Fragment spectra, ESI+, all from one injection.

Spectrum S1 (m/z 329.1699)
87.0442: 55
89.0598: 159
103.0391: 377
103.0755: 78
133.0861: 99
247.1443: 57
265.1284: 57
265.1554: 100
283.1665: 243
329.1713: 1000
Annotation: Ion formula probably C15H25N2O6+. Estimated probability 0.59. Retention time: 1.6 min.
Candidates, with the chance of each: COC(=O)OCCN(CCOC(=O)OC)c1cccc(C)c1 as [M+NH4]+ (0.09) | CCCN1C(=O)N(CCC)C(CCC(=O)O)(CCC(=O)O)C1=O as [M+H]+ (0.03) | something else (0.88)
Peak assignments: 329.1713 = C15H25N2O6+ precursor | 283.1665 = C14H23N2O4+ (CH2O2 lost) | 265.1554 = C14H21N2O3+ (CH2O2 + H2O lost) | 247.1443 = C14H19N2O2+ (CH6O4 lost) | 133.0861 = C6H13O3+ | 103.0755 = C5H11O2+ | 103.0391 = C4H7O3+ | 89.0598 = C4H9O2+ | 87.0442 = C4H7O2+

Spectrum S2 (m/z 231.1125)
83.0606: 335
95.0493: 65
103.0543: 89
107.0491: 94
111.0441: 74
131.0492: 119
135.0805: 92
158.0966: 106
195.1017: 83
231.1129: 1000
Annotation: Likely formula C13H14N2O2 ([M+H]+, ion C13H15N2O2+). Estimated probability 0.96. Retention time: 1.6 min.
Candidates for C13H14N2O2 [M+H]+, with the chance of each: 2-(4-methylimidazol-1-yl)-3-phenylpropanoic acid, Cc1cn(C(Cc2ccccc2)C(=O)O)cn1 (0.13) | 2-(2-methylimidazol-1-yl)-3-phenylpropanoic acid, Cc1nccn1C(Cc1ccccc1)C(=O)O (0.07) | 2-(5-methylimidazol-1-yl)-3-phenylpropanoic acid, Cc1cncn1C(Cc1ccccc1)C(=O)O (0.05) | something else (0.75)
Peak assignments: 231.1129 = C13H15N2O2+ precursor | 158.0966 = C11H12N+ (C2H3NO2 lost) | 135.0805 = C9H11O+ (C4H4N2O lost) | 131.0492 = C9H7O+ | 111.0441 = C6H7O2+ | 107.0491 = C7H7O+ | 103.0543 = C8H7+ | 95.0493 = C6H7O+ | 83.0606 = C4H7N2+

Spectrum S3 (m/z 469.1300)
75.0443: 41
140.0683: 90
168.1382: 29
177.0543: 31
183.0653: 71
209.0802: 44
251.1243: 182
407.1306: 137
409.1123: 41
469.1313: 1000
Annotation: Likely formula C19H26O12 ([M+Na]+, ion C19H26NaO12+). Estimated probability 0.92. Retention time: 1.6 min.
Candidates for C19H26O12 [M+Na]+, with the chance of each: COc1cc(OC2OC(COC(=O)CC(C)(O)CC(=O)O)C(O)C(O)C2O)ccc1O (0.53) | something else (0.47)
Peak assignments: 469.1313 = C19H26NaO12+ precursor | 407.1306 = C18H24NaO9+ (CH2O3 lost) | 251.1243 = C12H20NaO4+ | 209.0802 = C11H13O4+ | 183.0653 = C9H11O4+ | 177.0543 = C10H9O3+ | 75.0443 = C3H7O2+

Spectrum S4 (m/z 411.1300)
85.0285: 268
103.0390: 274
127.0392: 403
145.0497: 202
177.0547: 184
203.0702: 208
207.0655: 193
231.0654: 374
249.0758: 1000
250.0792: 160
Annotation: Ion formula C19H23O10+; adduct and structure open. Estimated probability 0.96. Retention time: 1.6 min.
Peak assignments: 249.0758 = C13H13O5+ | 231.0654 = C13H11O4+ | 207.0655 = C11H11O4+ | 203.0702 = C12H11O3+ | 177.0547 = C10H9O3+ | 145.0497 = C6H9O4+ | 127.0392 = C6H7O3+ | 103.0390 = C4H7O3+ | 85.0285 = C4H5O2+

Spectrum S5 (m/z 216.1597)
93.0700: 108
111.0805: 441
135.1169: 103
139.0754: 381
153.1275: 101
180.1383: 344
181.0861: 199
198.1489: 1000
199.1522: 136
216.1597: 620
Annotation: Likely formula C11H21NO3 ([M+H]+, ion C11H22NO3+). Estimated probability 0.74. Retention time: 1.7 min.
Peak assignments: 216.1597 = C11H22NO3+ precursor | 198.1489 = C11H20NO2+ (H2O lost) | 180.1383 = C11H18NO+ (2 H2O lost) | 153.1275 = C10H17O+ (CH5NO2 lost) | 139.0754 = C8H11O2+ (C3H11NO lost) | 135.1169 = C10H15+ (CH7NO3 lost) | 111.0805 = C7H11O+ | 93.0700 = C7H9+

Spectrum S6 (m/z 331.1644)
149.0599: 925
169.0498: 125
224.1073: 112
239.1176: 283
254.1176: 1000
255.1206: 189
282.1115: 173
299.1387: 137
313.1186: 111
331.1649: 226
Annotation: Ion formula C18H23N2O4+; adduct and structure open. Estimated probability 0.97. Retention time: 1.8 min.
Peak assignments: 331.1649 = C18H23N2O4+ precursor | 299.1387 = C17H19N2O3+ (CH4O lost) | 282.1115 = C17H16NO3+ (CH7NO lost) | 254.1176 = C16H16NO2+ (C2H7NO2 lost) | 239.1176 = C15H15N2O+ (C3H8O3 lost) | 224.1073 = C15H14NO+ | 169.0498 = C8H9O4+ | 149.0599 = C9H9O2+

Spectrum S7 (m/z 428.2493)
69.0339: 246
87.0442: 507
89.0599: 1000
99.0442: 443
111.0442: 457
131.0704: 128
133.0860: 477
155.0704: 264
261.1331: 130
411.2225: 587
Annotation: Likely formula C18H34O10 ([M+NH4]+, ion C18H38NO10+). Estimated probability 0.98. Retention time: 1.8 min.
Peak assignments: 411.2225 = C18H35O10+ (NH3 lost) | 155.0704 = C8H11O3+ | 133.0860 = C6H13O3+ | 131.0704 = C6H11O3+ | 111.0442 = C6H7O2+ | 99.0442 = C5H7O2+ | 89.0599 = C4H9O2+ | 87.0442 = C4H7O2+ | 69.0339 = C4H5O+

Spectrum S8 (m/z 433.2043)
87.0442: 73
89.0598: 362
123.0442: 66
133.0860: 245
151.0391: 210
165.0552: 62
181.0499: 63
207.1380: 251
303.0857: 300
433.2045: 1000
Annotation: Likely formula C18H34O10 ([M+Na]+, ion C18H34NaO10+). This ion alone may not settle the call. Estimated probability 0.92. Retention time: 1.8 min.
Peak assignments: 433.2045 = C18H34NaO10+ precursor | 207.1380 = C13H19O2+ | 181.0499 = C9H9O4+ | 165.0552 = C9H9O3+ | 151.0391 = C8H7O3+ | 133.0860 = C6H13O3+ | 123.0442 = C7H7O2+ | 89.0598 = C4H9O2+ | 87.0442 = C4H7O2+

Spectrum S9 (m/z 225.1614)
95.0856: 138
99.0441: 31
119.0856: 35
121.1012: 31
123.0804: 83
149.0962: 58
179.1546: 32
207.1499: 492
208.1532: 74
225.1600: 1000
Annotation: Likely formula C12H20N2O2 ([M+H]+, ion C12H21N2O2+). Estimated probability 0.92. Retention time: 1.8 min.
Peak assignments: 225.1600 = C12H21N2O2+ precursor | 207.1499 = C12H19N2O+ (H2O lost) | 179.1546 = C11H19N2+ (CH2O2 lost) | 149.0962 = C10H13O+ (C2H8N2O lost) | 123.0804 = C8H11O+ | 121.1012 = C9H13+ | 119.0856 = C9H11+ | 99.0441 = C5H7O2+ | 95.0856 = C7H11+

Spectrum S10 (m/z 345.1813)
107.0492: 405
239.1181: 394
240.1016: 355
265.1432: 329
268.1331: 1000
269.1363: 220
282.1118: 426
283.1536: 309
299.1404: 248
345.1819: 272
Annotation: Ion formula C19H25N2O4+; adduct and structure open. Estimated probability 0.98. Retention time: 1.9 min.
Peak assignments: 345.1819 = C19H25N2O4+ precursor | 299.1404 = C17H19N2O3+ (C2H6O lost) | 282.1118 = C17H16NO3+ (C2H9NO lost) | 268.1331 = C17H18NO2+ (C2H7NO2 lost) | 265.1432 = C15H21O4+ (C4H4N2 lost) | 240.1016 = C15H14NO2+ | 239.1181 = C15H15N2O+ | 107.0492 = C7H7O+

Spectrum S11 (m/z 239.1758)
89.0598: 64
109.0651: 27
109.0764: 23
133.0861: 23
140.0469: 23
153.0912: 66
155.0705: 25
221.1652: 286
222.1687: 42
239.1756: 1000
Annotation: Ion formula C13H23N2O2+; adduct and structure open. Estimated probability 0.98. Retention time: 2.1 min.
Peak assignments: 239.1756 = C13H23N2O2+ precursor | 221.1652 = C13H21N2O+ (H2O lost) | 153.0912 = C9H13O2+ (C4H10N2 lost) | 109.0764 = C6H9N2+ | 109.0651 = C7H9O+

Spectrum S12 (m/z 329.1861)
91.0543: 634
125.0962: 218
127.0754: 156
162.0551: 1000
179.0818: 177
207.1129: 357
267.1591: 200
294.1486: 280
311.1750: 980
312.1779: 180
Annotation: C19H24N2O3, seen as [M+H]+; assigned to labetalol, CC(CCc1ccccc1)NCC(O)c1ccc(O)c(C(N)=O)c1. Class: Benzene and substituted derivatives. Estimated probability 0.91. Retention time: 2.4 min.
Candidates for C19H24N2O3 [M+H]+, with the chance of each: labetalol, CC(CCc1ccccc1)NCC(O)c1ccc(O)c(C(N)=O)c1 (0.91) | something else (0.09)
Peak assignments: 311.1750 = C19H23N2O2+ (H2O lost) | 294.1486 = C19H20NO2+ (H2O + NH3 lost) | 207.1129 = C11H15N2O2+ | 179.0818 = C9H11N2O2+ | 162.0551 = C9H8NO2+ | 127.0754 = C7H11O2+ | 125.0962 = C8H13O+ | 91.0543 = C7H7+ benzyl/tropylium

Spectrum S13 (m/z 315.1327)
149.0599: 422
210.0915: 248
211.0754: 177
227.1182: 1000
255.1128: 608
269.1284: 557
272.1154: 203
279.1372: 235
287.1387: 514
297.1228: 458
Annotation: Likely formula C17H18N2O4 ([M+H]+, ion C17H19N2O4+). Estimated probability 0.94. Retention time: 2.5 min.
Candidates for C17H18N2O4 [M+H]+, with the chance of each: C=CC1=C(C)C(=O)NC1=Cc1[nH]c(C=O)c(CCC(=O)O)c1C (0.18) | C=CC1=C(C)C(=Cc2[nH]c(C=O)c(CCC(=O)O)c2C)NC1=O (0.09) | something else (0.73)
Peak assignments: 297.1228 = C17H17N2O3+ (H2O lost) | 287.1387 = C16H19N2O3+ (CO lost) | 272.1154 = C15H16N2O3+• | 269.1284 = C16H17N2O2+ (CH2O2 lost) | 255.1128 = C15H15N2O2+ (C2H4O2 lost) | 227.1182 = C14H15N2O+ (C3H4O3 lost) | 211.0754 = C14H11O2+ | 210.0915 = C14H12NO+ | 149.0599 = C9H9O2+

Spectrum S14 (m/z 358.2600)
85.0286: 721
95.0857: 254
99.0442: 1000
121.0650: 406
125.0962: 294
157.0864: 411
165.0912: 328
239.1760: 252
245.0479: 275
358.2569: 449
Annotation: [M+H]+ of CAR 12:1;O, C19H35NO5 (rule-based lipid annotation). Retention time: 2.5 min.
Peak assignments: 358.2569 = C19H36NO5+ precursor | 165.0912 = C10H13O2+ | 157.0864 = C8H13O3+ | 125.0962 = C8H13O+ | 121.0650 = C8H9O+ | 99.0442 = C5H7O2+ | 95.0857 = C7H11+ | 85.0286 = C4H5O2+

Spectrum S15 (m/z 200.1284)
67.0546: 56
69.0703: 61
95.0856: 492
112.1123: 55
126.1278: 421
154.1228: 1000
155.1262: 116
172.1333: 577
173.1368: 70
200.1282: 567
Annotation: Ion formula C10H18NO3+; adduct and structure open. Class: Carboxylic acids and derivatives. Estimated probability 0.99. Retention time: 2.6 min.
Peak assignments: 200.1282 = C10H18NO3+ precursor | 172.1333 = C9H18NO2+ (CO lost) | 154.1228 = C9H16NO+ (CH2O2 lost) | 126.1278 = C8H16N+ (C2H2O3 lost) | 112.1123 = C7H14N+ (C3H4O3 lost) | 95.0856 = C7H11+ | 69.0703 = C5H9+ | 67.0546 = C5H7+

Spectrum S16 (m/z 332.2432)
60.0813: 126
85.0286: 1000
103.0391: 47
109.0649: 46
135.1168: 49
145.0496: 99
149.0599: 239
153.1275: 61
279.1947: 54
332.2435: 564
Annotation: CAR 10:0;O, C17H33NO5, [M+H]+; acylcarnitine by its class-specific fragments. Retention time: 2.7 min.
Peak assignments: 332.2435 = C17H34NO5+ precursor | 279.1947 = C17H27O3+ (2 H2O + NH3 lost) | 153.1275 = C10H17O+ | 149.0599 = C9H9O2+ | 145.0496 = C6H9O4+ | 135.1168 = C10H15+ | 109.0649 = C7H9O+ | 103.0391 = C4H7O3+ | 85.0286 = C4H5O2+ | 60.0813 = C3H10N+

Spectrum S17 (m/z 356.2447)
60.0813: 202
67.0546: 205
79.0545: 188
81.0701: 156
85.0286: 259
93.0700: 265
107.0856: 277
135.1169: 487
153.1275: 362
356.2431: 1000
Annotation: Lipid: CAR 12:2;O (C19H33NO5, [M+H]+). Retention time: 2.7 min.
Peak assignments: 356.2431 = C19H34NO5+ precursor | 153.1275 = C10H17O+ | 135.1169 = C10H15+ | 107.0856 = C8H11+ | 93.0700 = C7H9+ | 85.0286 = C4H5O2+ | 81.0701 = C6H9+ | 79.0545 = C6H7+ | 67.0546 = C5H7+ | 60.0813 = C3H10N+

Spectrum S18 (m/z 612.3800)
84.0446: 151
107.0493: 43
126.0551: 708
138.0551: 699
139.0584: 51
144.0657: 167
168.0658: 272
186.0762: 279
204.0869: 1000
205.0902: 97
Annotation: Ion formula C32H54NO10+; adduct and structure open. Class: Steroids and steroid derivatives. Estimated probability 0.99. Retention time: 2.8 min.
Peak assignments: 204.0869 = C8H14NO5+ | 186.0762 = C8H12NO4+ | 168.0658 = C8H10NO3+ | 144.0657 = C6H10NO3+ | 138.0551 = C7H8NO2+ | 126.0551 = C6H8NO2+ | 107.0493 = C7H7O+ | 84.0446 = C4H6NO+

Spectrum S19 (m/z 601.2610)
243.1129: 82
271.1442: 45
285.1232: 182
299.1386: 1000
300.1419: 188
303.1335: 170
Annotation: Ion formula C33H37N4O7+; adduct and structure open. Class: Tetrapyrroles and derivatives. Estimated probability 0.95. Retention time: 2.8 min.
Peak assignments: 303.1335 = C16H19N2O4+ | 299.1386 = C17H19N2O3+ | 285.1232 = C16H17N2O3+ | 271.1442 = C16H19N2O2+ | 243.1129 = C14H15N2O2+

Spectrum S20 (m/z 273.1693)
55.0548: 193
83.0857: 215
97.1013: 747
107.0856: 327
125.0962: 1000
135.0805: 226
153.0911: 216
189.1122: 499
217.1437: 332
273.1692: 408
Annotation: Ion formula probably C14H25O5+. Estimated probability 0.85. Retention time: 2.8 min.
Peak assignments: 273.1692 = C14H25O5+ precursor | 217.1437 = C11H21O4+ (C3H4O lost) | 189.1122 = C9H17O4+ (C5H8O lost) | 153.0911 = C9H13O2+ | 135.0805 = C9H11O+ | 125.0962 = C8H13O+ | 107.0856 = C8H11+ | 97.1013 = C7H13+ | 83.0857 = C6H11+ | 55.0548 = C4H7+

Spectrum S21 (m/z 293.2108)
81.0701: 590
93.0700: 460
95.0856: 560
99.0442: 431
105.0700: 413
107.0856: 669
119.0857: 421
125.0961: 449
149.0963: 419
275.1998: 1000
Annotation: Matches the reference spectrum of FA 18:2;O3: C18H32O5, ion [M+H-2H2O]+. Retention time: 2.9 min.
Peak assignments: 275.1998 = C18H27O2+ (H2O lost) | 149.0963 = C10H13O+ | 125.0961 = C8H13O+ | 119.0857 = C9H11+ | 107.0856 = C8H11+ | 105.0700 = C8H9+ | 95.0856 = C7H11+ | 93.0700 = C7H9+ | 81.0701 = C6H9+

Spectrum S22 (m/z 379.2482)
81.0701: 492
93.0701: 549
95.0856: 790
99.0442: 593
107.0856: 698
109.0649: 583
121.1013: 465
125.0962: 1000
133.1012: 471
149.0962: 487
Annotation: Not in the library, but it fragments like 5-(1,2,4a,5-tetramethyl-7-oxo-3,4,8,8a-tetrahydro-2H-naphthalen-1-yl)-3-methylpentanoic acid (CC1=CC(=O)CC2C1(C)CCC(C)C2(C)CCC(C)CC(=O)O) offset by +58.0055 = +C2H2O2. Ion C22H35O5+, neutral C22H34O5. Treat the relationship as a lead only. Retention time: 2.9 min.
Peak assignments: 149.0962 = C10H13O+ | 133.1012 = C10H13+ | 121.1013 = C9H13+ | 109.0649 = C7H9O+ | 107.0856 = C8H11+ | 99.0442 = C5H7O2+ | 95.0856 = C7H11+ | 93.0701 = C7H9+ | 81.0701 = C6H9+

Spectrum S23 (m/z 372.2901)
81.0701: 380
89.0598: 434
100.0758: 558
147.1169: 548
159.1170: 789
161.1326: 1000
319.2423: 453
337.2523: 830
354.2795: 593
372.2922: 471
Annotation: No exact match. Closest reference: Muricholic acid, CC(CCC(=O)O)C1CCC2C3C(O)C(O)C4CC(O)CCC4(C)C3CCC12C ([M+H-2H2O]+ 373.2737), shifted by -0.9840 (+HN -O). Ion formula C24H38NO2+. Most simply O replaced by NH (such as acid to amide), position undetermined. Treat the relationship as a lead only. Retention time: 2.9 min.
Peak assignments: 372.2922 = C24H38NO2+ precursor | 354.2795 = C24H36NO+ (H2O lost) | 337.2523 = C24H33O+ (H2O + NH3 lost) | 319.2423 = C24H31+ (2 H2O + NH3 lost) | 161.1326 = C12H17+ | 159.1170 = C12H15+ | 147.1169 = C11H15+ | 100.0758 = C5H10NO+ | 81.0701 = C6H9+

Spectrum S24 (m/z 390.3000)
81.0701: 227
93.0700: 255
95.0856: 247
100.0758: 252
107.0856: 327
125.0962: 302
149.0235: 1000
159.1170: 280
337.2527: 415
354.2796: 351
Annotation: Ion formula C24H40NO3+; adduct and structure open. Estimated probability 0.99. Retention time: 2.9 min.
Peak assignments: 354.2796 = C24H36NO+ (2 H2O lost) | 337.2527 = C24H33O+ (2 H2O + NH3 lost) | 159.1170 = C12H15+ | 149.0235 = C8H5O3+ | 125.0962 = C8H13O+ | 107.0856 = C8H11+ | 100.0758 = C5H10NO+ | 95.0856 = C7H11+ | 93.0700 = C7H9+ | 81.0701 = C6H9+

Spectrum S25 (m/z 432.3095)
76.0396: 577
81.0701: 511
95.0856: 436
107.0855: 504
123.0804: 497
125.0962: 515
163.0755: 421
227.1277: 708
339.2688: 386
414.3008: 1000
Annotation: Ion formula C26H42NO4+; adduct and structure open. Estimated probability 0.99. Retention time: 3.0 min.
Peak assignments: 414.3008 = C26H40NO3+ (H2O lost) | 339.2688 = C24H35O+ (C2H7NO3 lost) | 227.1277 = C12H19O4+ | 163.0755 = C10H11O2+ | 125.0962 = C8H13O+ | 123.0804 = C8H11O+ | 107.0855 = C8H11+ | 95.0856 = C7H11+ | 81.0701 = C6H9+ | 76.0396 = C2H6NO2+

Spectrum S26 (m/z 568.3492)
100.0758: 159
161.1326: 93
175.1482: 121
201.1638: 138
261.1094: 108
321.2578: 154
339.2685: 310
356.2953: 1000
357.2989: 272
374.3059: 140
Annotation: Likely formula C30H49NO9 ([M+H]+, ion C30H50NO9+). Estimated probability 0.84. Retention time: 3.0 min.
Candidates for C30H49NO9 [M+H]+, with the chance of each: CC(CCC(N)=O)C1CCC2C3C(O)CC4CC(OC5OC(C(=O)O)C(O)C(O)C5O)CCC4(C)C3CCC12C (in silico) (0.17) | something else (0.83)
Peak assignments: 374.3059 = C24H40NO2+ | 356.2953 = C24H38NO+ | 339.2685 = C24H35O+ | 201.1638 = C15H21+ | 175.1482 = C13H19+ | 161.1326 = C12H17+ | 100.0758 = C5H10NO+

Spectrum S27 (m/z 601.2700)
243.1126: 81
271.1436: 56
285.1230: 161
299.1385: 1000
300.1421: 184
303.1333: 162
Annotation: Ion formula C33H37N4O7+; adduct and structure open. Class: Tetrapyrroles and derivatives. Estimated probability 0.95. Retention time: 3.0 min.
Peak assignments: 303.1333 = C16H19N2O4+ | 299.1385 = C17H19N2O3+ | 285.1230 = C16H17N2O3+ | 271.1436 = C16H19N2O2+ | 243.1126 = C14H15N2O2+

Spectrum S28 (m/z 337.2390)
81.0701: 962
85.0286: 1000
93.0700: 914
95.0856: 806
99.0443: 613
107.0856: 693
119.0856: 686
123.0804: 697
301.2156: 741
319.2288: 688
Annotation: Ion formula C20H33O4+; adduct and structure open. Estimated probability 1.00. Retention time: 3.0 min.
Peak assignments: 319.2288 = C20H31O3+ (H2O lost) | 301.2156 = C20H29O2+ (2 H2O lost) | 123.0804 = C8H11O+ | 119.0856 = C9H11+ | 107.0856 = C8H11+ | 99.0443 = C5H7O2+ | 95.0856 = C7H11+ | 93.0700 = C7H9+ | 85.0286 = C4H5O2+ | 81.0701 = C6H9+

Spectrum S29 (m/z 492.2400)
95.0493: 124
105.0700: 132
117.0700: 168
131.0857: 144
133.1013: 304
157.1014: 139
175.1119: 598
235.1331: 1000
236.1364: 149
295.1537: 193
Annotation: Likely formula C22H34O11 ([M+NH4]+, ion C22H38NO11+). Estimated probability 0.98. Retention time: 3.1 min.
Peak assignments: 295.1537 = C16H23O5+ | 235.1331 = C14H19O3+ | 175.1119 = C12H15O+ | 157.1014 = C12H13+ | 133.1013 = C10H13+ | 131.0857 = C10H11+ | 117.0700 = C9H9+ | 105.0700 = C8H9+ | 95.0493 = C6H7O+

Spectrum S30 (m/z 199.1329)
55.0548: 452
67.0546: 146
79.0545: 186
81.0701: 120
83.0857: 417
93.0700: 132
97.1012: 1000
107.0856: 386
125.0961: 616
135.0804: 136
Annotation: Ion formula C11H19O3+; adduct and structure open. Estimated probability 1.00. Retention time: 3.1 min.
Peak assignments: 135.0804 = C9H11O+ (C2H8O2 lost) | 125.0961 = C8H13O+ (C3H6O2 lost) | 107.0856 = C8H11+ (C3H8O3 lost) | 97.1012 = C7H13+ | 93.0700 = C7H9+ | 83.0857 = C6H11+ | 81.0701 = C6H9+ | 79.0545 = C6H7+ | 67.0546 = C5H7+ | 55.0548 = C4H7+

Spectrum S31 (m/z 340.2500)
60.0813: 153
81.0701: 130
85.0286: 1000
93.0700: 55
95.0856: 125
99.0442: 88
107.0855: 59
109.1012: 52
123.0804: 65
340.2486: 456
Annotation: Level 3: CAR 12:2 | C19H33NO4 | [M+H]+. The chain is known only by its carbons and double bonds. Retention time: 3.2 min.
Peak assignments: 340.2486 = C19H34NO4+ precursor | 123.0804 = C8H11O+ | 109.1012 = C8H13+ | 107.0855 = C8H11+ | 99.0442 = C5H7O2+ | 95.0856 = C7H11+ | 93.0700 = C7H9+ | 85.0286 = C4H5O2+ | 81.0701 = C6H9+ | 60.0813 = C3H10N+

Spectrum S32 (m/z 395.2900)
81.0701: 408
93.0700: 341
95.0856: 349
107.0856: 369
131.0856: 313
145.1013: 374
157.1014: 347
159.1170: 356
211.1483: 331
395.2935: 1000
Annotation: Best formula C22H38N2O4 as [M+H]+; not identified further. Retention time: 3.2 min.
Peak assignments: 395.2935 = C22H39N2O4+ precursor | 211.1483 = C16H19+ | 159.1170 = C12H15+ | 157.1014 = C12H13+ | 145.1013 = C11H13+ | 131.0856 = C10H11+ | 107.0856 = C8H11+ | 95.0856 = C7H11+ | 93.0700 = C7H9+ | 81.0701 = C6H9+

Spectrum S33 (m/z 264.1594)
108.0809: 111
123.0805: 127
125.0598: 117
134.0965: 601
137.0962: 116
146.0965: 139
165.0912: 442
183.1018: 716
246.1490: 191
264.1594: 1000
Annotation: Ion formula C15H22NO3+; adduct and structure open. Estimated probability 0.99. Retention time: 3.2 min.
Peak assignments: 264.1594 = C15H22NO3+ precursor | 246.1490 = C15H20NO2+ (H2O lost) | 183.1018 = C10H15O3+ (C5H7N lost) | 165.0912 = C10H13O2+ (C5H9NO lost) | 146.0965 = C10H12N+ | 137.0962 = C9H13O+ | 134.0965 = C9H12N+ | 125.0598 = C7H9O2+ | 123.0805 = C8H11O+ | 108.0809 = C7H10N+

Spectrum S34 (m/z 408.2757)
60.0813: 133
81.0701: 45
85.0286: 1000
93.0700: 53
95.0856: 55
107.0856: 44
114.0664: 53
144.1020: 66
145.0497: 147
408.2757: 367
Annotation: Level 3: CAR 16:4;O | C23H37NO5 | [M+H]+. The places of the oxygens and of any double bond are not determined. Retention time: 3.2 min.
Peak assignments: 408.2757 = C23H38NO5+ precursor | 145.0497 = C6H9O4+ | 144.1020 = C7H14NO2+ | 107.0856 = C8H11+ | 95.0856 = C7H11+ | 93.0700 = C7H9+ | 85.0286 = C4H5O2+ | 81.0701 = C6H9+ | 60.0813 = C3H10N+

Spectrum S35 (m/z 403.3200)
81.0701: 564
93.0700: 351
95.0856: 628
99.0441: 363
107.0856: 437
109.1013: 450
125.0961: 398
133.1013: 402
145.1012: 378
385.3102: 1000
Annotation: Ion formula C26H43O3+; adduct and structure open. Class: Steroids and steroid derivatives. Estimated probability 0.98. Retention time: 3.2 min.
Peak assignments: 385.3102 = C26H41O2+ (H2O lost) | 145.1012 = C11H13+ | 133.1013 = C10H13+ | 125.0961 = C8H13O+ | 109.1013 = C8H13+ | 107.0856 = C8H11+ | 99.0441 = C5H7O2+ | 95.0856 = C7H11+ | 93.0700 = C7H9+ | 81.0701 = C6H9+

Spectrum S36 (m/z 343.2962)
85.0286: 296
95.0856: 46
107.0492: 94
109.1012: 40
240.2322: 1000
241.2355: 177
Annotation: Lauramidopropyl betaine, CCCCCCCCCCCC(=O)NCCC[N+](C)(C)CC(=O)[O-] or a close isomer (C19H39N2O3, [M]+). Class: Carboxylic acids and derivatives. Estimated probability 0.95. Retention time: 3.3 min.
Candidates for C19H38N2O3 [M]+, with the chance of each: Lauramidopropyl betaine, CCCCCCCCCCCC(=O)NCCC[N+](C)(C)CC(=O)[O-] (0.95) | something else (0.05)
Peak assignments: 240.2322 = C15H30NO+ | 109.1012 = C8H13+ | 107.0492 = C7H7O+ | 95.0856 = C7H11+ | 85.0286 = C4H5O2+

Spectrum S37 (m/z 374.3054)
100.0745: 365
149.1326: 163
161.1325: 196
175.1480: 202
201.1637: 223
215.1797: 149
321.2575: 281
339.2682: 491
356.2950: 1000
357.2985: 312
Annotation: Ion formula C24H40NO2+; adduct and structure open. Estimated probability 0.92. Retention time: 3.4 min.
Peak assignments: 356.2950 = C24H38NO+ (H2O lost) | 339.2682 = C24H35O+ (H2O + NH3 lost) | 321.2575 = C24H33+ (2 H2O + NH3 lost) | 215.1797 = C16H23+ | 201.1637 = C15H21+ | 175.1480 = C13H19+ | 161.1325 = C12H17+ | 149.1326 = C11H17+

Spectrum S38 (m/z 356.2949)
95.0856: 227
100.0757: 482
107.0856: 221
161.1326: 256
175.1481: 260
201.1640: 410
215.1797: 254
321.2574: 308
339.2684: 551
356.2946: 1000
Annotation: Ion formula C24H38NO+; adduct and structure open. Class: Steroids and steroid derivatives. Estimated probability 0.99. Possibly an in-source product of S37. Retention time: 3.4 min.
Peak assignments: 356.2946 = C24H38NO+ precursor | 339.2684 = C24H35O+ (NH3 lost) | 321.2574 = C24H33+ (H2O + NH3 lost) | 215.1797 = C16H23+ | 201.1640 = C15H21+ | 175.1481 = C13H19+ | 161.1326 = C12H17+ | 107.0856 = C8H11+ | 100.0757 = C5H10NO+ | 95.0856 = C7H11+

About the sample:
Organism: Homo sapiens
MS platform: Q Exactive
Run details: time: day 8; material: feces; extract: ethanol-water (9:1); method: C18 reverse phase, positive ESI, Q Exactive
Keywords: SEED, untargeted metabolomics, fecal
